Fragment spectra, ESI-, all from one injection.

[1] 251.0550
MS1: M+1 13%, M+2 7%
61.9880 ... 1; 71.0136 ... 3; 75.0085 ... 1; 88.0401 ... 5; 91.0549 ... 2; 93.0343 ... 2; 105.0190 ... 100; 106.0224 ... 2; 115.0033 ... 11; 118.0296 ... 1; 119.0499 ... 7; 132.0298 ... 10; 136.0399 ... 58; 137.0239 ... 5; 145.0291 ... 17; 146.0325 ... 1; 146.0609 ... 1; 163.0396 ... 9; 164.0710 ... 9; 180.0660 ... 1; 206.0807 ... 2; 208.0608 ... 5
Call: Ion C12H11O6-, likely [M-H]- of C12H12O6; structure open. Class: Cinnamic acids and derivatives. tR 172 s. Collision energy 30.
Assigned peaks: m/z 163.0396 C9H7O3- (C3H4O3 lost); m/z 145.0291 C9H5O2- (C3H6O4 lost); m/z 137.0239 C7H5O3- (C5H6O3 lost); m/z 119.0499 C8H7O- (C4H4O5 lost); m/z 115.0033 C4H3O4- (C8H8O2 lost); m/z 105.0190 C3H5O4- (C9H6O2 lost)

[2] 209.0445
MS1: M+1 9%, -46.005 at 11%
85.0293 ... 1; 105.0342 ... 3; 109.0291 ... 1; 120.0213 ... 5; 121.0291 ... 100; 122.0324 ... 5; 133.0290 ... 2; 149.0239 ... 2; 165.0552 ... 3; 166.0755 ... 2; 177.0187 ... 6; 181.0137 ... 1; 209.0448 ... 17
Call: Composition C10H9O5-; not identified further. Class: Benzene and substituted derivatives. tR 173 s. Collision energy 30.
Assigned peaks: m/z 209.0448 precursor; m/z 177.0187 C9H5O4- (CH4O lost); m/z 121.0291 C7H5O2- (C3H4O3 lost)

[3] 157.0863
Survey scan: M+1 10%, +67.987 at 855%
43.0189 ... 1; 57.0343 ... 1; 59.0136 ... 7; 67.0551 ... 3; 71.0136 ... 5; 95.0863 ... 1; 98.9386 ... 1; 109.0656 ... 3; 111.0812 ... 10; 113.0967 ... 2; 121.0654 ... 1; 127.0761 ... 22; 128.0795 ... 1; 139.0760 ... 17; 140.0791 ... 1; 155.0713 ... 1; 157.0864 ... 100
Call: Composition C8H13O3-; not identified further. tR 173 s. Collision energy 30.
Assigned peaks: m/z 157.0864 precursor; m/z 139.0760 C8H11O2- (H2O lost); m/z 127.0761 C7H11O2- (CH2O lost); m/z 121.0654 C8H9O- (2 H2O lost); m/z 113.0967 C7H13O- (CO2 lost); m/z 111.0812 C7H11O- (CH2O2 lost); m/z 109.0656 C7H9O- (CH4O2 lost); m/z 71.0136 C3H3O2- (C5H10O lost); m/z 67.0551 C5H7- (C3H6O3 lost); m/z 59.0136 C2H3O2- (C6H10O lost); m/z 43.0189 C2H3O- (C6H10O2 lost)

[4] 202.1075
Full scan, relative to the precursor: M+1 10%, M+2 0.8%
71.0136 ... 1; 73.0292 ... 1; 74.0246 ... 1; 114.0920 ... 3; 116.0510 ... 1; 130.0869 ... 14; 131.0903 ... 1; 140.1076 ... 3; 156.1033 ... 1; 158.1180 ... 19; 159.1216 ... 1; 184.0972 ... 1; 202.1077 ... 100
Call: Composition C9H16NO4-; not identified further. Class: Carboxylic acids and derivatives. tR 173 s. Collision energy 30.
Assigned peaks: m/z 202.1077 precursor; m/z 158.1180 C8H16NO2- (CO2 lost); m/z 156.1033 C8H14NO2- (CH2O2 lost); m/z 140.1076 C8H14NO- (CH2O3 lost); m/z 130.0869 C6H12NO2- (C3H4O2 lost); m/z 116.0510 C8H6N- (CH10O4 lost); m/z 114.0920 C6H12NO- (C3H4O3 lost); m/z 73.0292 C3H5O2- (C6H11NO2 lost)

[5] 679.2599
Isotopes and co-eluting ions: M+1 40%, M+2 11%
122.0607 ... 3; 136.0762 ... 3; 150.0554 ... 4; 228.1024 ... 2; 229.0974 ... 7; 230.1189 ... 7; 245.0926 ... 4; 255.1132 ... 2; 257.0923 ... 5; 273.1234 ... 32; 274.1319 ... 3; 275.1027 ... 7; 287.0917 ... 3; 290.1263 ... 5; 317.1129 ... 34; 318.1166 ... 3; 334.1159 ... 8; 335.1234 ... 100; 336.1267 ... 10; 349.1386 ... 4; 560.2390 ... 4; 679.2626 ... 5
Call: Unknown. tR 173 s. Collision energy 30.

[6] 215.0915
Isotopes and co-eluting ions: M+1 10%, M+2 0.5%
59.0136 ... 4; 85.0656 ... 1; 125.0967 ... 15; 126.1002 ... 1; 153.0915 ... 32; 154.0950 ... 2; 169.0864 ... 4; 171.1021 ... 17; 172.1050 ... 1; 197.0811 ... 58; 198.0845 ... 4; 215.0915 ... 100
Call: Composition C10H15O5-; not identified further. tR 174 s. Collision energy 30.
Assigned peaks: m/z 215.0915 precursor; m/z 197.0811 C10H13O4- (H2O lost); m/z 171.1021 C9H15O3- (CO2 lost); m/z 169.0864 C9H13O3- (CH2O2 lost); m/z 153.0915 C9H13O2- (CH2O3 lost); m/z 125.0967 C8H13O- (C2H2O4 lost); m/z 59.0136 C2H3O2- (C8H12O3 lost)

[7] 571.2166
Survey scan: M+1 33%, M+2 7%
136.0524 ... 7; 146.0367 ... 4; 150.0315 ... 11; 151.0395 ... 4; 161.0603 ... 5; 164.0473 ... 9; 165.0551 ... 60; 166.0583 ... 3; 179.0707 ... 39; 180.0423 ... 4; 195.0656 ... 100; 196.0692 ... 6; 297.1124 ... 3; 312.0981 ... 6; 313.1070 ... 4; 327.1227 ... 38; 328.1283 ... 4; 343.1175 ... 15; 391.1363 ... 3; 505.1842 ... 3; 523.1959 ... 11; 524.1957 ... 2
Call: Ion C30H35O11-, likely [M-H]- of C30H36O11; structure open. tR 174 s. Collision energy 30.
Assigned peaks: m/z 523.1959 C29H31O9- (CH4O2 lost); m/z 343.1175 C19H19O6-; m/z 327.1227 C19H19O5-; m/z 195.0656 C10H11O4-; m/z 179.0707 C10H11O3-; m/z 165.0551 C9H9O3-; m/z 161.0603 C10H9O2-; m/z 151.0395 C8H7O3-; m/z 150.0315 C8H6O3-•

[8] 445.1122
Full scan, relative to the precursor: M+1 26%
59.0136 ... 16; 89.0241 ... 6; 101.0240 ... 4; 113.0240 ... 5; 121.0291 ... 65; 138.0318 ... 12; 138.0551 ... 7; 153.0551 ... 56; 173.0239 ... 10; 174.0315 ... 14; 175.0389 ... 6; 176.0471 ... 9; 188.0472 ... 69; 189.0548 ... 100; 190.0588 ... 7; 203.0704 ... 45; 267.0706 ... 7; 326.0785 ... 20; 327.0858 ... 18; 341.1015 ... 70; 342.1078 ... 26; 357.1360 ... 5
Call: Ion C22H21O10-, likely [M-H]- of C22H22O10; structure open. tR 174 s. Collision energy 30.
Assigned peaks: m/z 341.1015 C19H17O6- (C3H4O4 lost); m/z 327.0858 C18H15O6- (C4H6O4 lost); m/z 326.0785 C18H14O6-•; m/z 203.0704 C12H11O3-; m/z 189.0548 C11H9O3-; m/z 188.0472 C11H8O3-•; m/z 175.0389 C10H7O3-; m/z 174.0315 C10H6O3-•; m/z 153.0551 C8H9O3-; m/z 138.0318 C7H6O3-•; m/z 121.0291 C7H5O2-; m/z 113.0240 C5H5O3-; m/z 101.0240 C4H5O3-; m/z 89.0241 C3H5O3-; m/z 59.0136 C2H3O2-
Candidates for C22H22O10 [M-H]-, with the chance of each: 0.44 COc1cc(C=C(C(=O)O)C(=Cc2cc(OC)c(O)c(OC)c2)C(=O)O)cc(OC)c1O; 0.18 COc1cc(C2OC(=O)C3C(c4cc(OC)c(O)c(OC)c4)OC(=O)C23)cc(OC)c1O; 0.10 COc1cc(C=C2C(=O)OC(c3cc(OC)c(O)c(OC)c3)C2C(=O)O)cc(OC)c1O; 0.08 COc1cc(C2c3c(cc(OC)c(O)c3OC)C=C(C(=O)O)C2C(=O)O)cc(OC)c1O; 0.20 none of these

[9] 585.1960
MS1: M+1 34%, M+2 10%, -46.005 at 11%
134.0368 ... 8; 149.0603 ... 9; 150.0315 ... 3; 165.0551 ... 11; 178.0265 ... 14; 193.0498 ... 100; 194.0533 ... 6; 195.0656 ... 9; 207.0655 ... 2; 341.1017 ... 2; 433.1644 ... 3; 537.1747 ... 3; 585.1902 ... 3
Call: Composition C30H33O12-; not identified further. tR 175 s. Collision energy 30.
Assigned peaks: m/z 585.1902 precursor; m/z 195.0656 C10H11O4-; m/z 193.0498 C10H9O4-; m/z 178.0265 C9H6O4-•; m/z 165.0551 C9H9O3-; m/z 149.0603 C9H9O2-

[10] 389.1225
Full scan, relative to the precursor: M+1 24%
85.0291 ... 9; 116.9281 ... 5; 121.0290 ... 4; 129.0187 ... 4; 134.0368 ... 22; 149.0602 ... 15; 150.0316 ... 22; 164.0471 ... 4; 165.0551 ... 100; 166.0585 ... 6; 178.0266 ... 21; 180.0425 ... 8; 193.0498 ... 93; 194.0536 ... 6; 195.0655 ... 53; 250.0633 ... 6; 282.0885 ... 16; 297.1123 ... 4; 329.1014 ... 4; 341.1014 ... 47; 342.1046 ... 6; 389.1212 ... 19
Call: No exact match. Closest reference: 3-methoxy-4-[2-methoxy-4-(1,2,3-trihydroxypropyl)phenoxy]benzoic acid, COc1cc(C(=O)O)ccc1Oc1ccc(C(O)C(O)CO)cc1OC ([M-H]- 363.1085), shifted by +26.0157 (+C2H2). So [M-H]- of C20H22O8. Likely change: C2H2 more (two carbons and a double bond). Treat the relationship as a lead only. tR 175 s. Collision energy 30.
Assigned peaks: m/z 389.1212 precursor; m/z 341.1014 C19H17O6- (CH4O2 lost); m/z 297.1123 C18H17O4- (C2H4O4 lost); m/z 282.0885 C17H14O4-•; m/z 195.0655 C10H11O4- (C10H10O4 lost); m/z 193.0498 C10H9O4- (C10H12O4 lost); m/z 178.0266 C9H6O4-•; m/z 165.0551 C9H9O3-; m/z 150.0316 C8H6O3-•; m/z 149.0602 C9H9O2-; m/z 134.0368 C8H6O2-•; m/z 121.0290 C7H5O2-

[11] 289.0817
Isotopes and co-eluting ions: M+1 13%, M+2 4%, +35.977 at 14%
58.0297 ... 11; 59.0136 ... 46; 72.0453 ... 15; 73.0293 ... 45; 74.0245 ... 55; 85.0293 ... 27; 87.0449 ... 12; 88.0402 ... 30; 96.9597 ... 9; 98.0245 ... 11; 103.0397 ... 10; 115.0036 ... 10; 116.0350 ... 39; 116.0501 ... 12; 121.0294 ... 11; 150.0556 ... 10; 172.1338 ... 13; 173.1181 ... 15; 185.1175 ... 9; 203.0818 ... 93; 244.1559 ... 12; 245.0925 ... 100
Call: Ion C14H13N2O5-, likely [M-H]- of C14H14N2O5; structure open. tR 176 s. Collision energy 30.
Assigned peaks: m/z 245.0925 C13H13N2O3- (CO2 lost); m/z 203.0818 C11H11N2O2- (C3H2O3 lost); m/z 150.0556 C8H8NO2- (C6H5NO3 lost); m/z 121.0294 C7H5O2- (C7H8N2O3 lost); m/z 116.0501 C8H6N- (C6H7NO5 lost); m/z 116.0350 C4H6NO3- (C10H7NO2 lost); m/z 115.0036 C4H3O4- (C10H10N2O lost); m/z 103.0397 C4H7O3- (C10H6N2O2 lost); m/z 98.0245 C4H4NO2- (C10H9NO3 lost); m/z 88.0402 C3H6NO2-; m/z 87.0449 C4H7O2-; m/z 85.0293 C4H5O2-; m/z 74.0245 C2H4NO2-; m/z 73.0293 C3H5O2-; m/z 72.0453 C3H6NO-; m/z 59.0136 C2H3O2-; m/z 58.0297 C2H4NO-

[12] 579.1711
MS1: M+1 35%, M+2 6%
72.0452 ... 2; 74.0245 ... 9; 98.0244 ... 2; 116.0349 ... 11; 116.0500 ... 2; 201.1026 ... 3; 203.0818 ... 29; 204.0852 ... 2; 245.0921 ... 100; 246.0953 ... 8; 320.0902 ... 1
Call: Composition C28H27N4O10-; not identified further. tR 176 s. Collision energy 30.
Assigned peaks: m/z 245.0921 C13H13N2O3-; m/z 203.0818 C11H11N2O2-; m/z 116.0349 C4H6NO3-; m/z 74.0245 C2H4NO2-
Candidates for C14H14N2O5 [2M-H]-, with the chance of each: 0.30 Malonyltryptophan, O=C(O)CC(=O)NC(Cc1c[nH]c2ccccc12)C(=O)O; 0.70 none of these

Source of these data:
Species: Medicago sativa (alfalfa silage)
Mass spectrometer: Thermo Orbitrap Exploris 120
Sample: treatment: no inoculation (water spray control); material: alfalfa silage; method: negative mode; sample source: CK Silage; chromatography: Reversed phase; Phenomenex Kinetex HILIC (50 x 2.1 mm, 2.6 μm); factor: No inoculation
Dataset: Silage-derived flavonoids reprogram rumen microbiota to improve milk fat synthesis via rumen-mammary gland axis
Repository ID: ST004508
